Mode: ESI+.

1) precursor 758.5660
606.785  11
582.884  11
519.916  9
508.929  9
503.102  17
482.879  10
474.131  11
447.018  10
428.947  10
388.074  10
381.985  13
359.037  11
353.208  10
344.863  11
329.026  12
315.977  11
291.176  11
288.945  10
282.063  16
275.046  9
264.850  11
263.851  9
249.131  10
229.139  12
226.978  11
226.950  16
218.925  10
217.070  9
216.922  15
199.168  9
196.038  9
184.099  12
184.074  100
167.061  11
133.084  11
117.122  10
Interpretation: PC 34:2, C42H80NO8P, [M+H]+; phosphatidylcholine by its class-specific fragments. Only the total of carbons and double bonds is known. Observed at 12.1 min.
Peak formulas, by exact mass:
  199.168 C12H23O2+
  275.046 C14H12O4P+
  291.176 C21H23O+
  353.208 C16H34O6P+

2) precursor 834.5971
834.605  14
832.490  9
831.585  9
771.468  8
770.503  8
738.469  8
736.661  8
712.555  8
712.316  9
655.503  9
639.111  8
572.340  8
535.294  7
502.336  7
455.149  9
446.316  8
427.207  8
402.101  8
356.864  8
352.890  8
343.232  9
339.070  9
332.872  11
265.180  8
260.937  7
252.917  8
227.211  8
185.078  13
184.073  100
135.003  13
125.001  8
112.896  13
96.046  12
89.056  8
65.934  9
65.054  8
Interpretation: [M+H]+ of PC 40:6, C48H84NO8P (rule-based lipid annotation). Only the total of carbons and double bonds is known. Observed at 7.7 min.
Peak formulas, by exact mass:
  265.180 C16H25O3+
  834.605 C48H85NO8P+ (precursor)

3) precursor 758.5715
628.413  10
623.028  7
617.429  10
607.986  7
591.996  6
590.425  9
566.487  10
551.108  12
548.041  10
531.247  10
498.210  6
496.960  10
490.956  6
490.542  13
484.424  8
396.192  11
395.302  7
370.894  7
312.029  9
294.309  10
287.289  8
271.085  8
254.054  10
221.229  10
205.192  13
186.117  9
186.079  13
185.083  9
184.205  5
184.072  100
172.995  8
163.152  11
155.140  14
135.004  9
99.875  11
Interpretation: [M+H]+ of PC 34:2, C42H80NO8P (rule-based lipid annotation). Sum composition; the individual chains are not resolved. Observed at 11.8 min.
Peak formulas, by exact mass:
  184.205 C12H26N+
  396.192 C20H31NO5P+
  566.487 C31H69NO5P+
  628.413 C34H61O8P+•

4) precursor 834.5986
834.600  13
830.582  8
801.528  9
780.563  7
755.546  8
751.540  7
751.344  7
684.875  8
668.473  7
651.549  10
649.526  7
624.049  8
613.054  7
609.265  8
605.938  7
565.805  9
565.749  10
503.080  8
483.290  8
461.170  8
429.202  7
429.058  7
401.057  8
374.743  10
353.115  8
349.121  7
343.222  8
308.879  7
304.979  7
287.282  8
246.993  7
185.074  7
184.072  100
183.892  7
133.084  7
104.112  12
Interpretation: [M+H]+ of PC 40:6, C48H84NO8P (rule-based lipid annotation). Sum composition; the individual chains are not resolved. Observed at 7.8 min.
Peak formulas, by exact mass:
  343.222 C15H36O6P+
  429.202 C21H34O7P+
  483.290 C26H44O6P+
  751.540 C47H76O5P+ loss of CH9NO3

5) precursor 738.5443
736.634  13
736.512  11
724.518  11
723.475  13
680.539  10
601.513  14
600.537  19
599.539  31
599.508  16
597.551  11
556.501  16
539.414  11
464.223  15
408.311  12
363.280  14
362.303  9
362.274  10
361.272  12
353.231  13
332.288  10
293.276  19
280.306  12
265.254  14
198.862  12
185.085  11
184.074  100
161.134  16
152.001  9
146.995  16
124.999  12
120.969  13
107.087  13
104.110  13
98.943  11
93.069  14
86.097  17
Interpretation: ether phosphatidylcholine; PC O-34:5; C42H76NO7P; [M+H]+. Observed at 8.8 min.
Peak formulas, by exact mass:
  86.097 C5H12N+
  93.069 C7H9+
  120.969 C2H2O4P+
  124.999 C2H6O4P+
  185.085 C12H11NO+•
  265.254 C18H33O+
  361.272 C23H37O3+
  362.303 C23H40NO2+
  408.311 C24H42NO4+
  599.539 C40H71O3+
  600.537 C39H70NO3+
  680.539 C40H75NO5P+ loss of C2H2O2

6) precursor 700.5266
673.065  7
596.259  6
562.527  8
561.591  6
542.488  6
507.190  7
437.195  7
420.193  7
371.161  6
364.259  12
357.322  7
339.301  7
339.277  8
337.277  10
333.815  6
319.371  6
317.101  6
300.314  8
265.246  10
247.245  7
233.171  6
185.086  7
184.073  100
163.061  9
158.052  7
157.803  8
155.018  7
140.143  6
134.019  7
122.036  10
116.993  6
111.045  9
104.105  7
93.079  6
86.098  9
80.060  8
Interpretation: Ion formula probably C39H75NO7P+. Confidence 0.81. Observed at 6.9 min.
Peak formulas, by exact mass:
  140.143 C9H18N+
  337.277 C24H35N+•
  364.259 C18H39NO4P+
  371.161 C18H28O6P+

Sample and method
Source: Homo sapiens
Mass spectrometer: maXis
Sample metadata: material: sputum; method: C18 reversed-phase, positive ESI, maXis qTOF
Dataset: Cross Sectional CF Sputum Samples
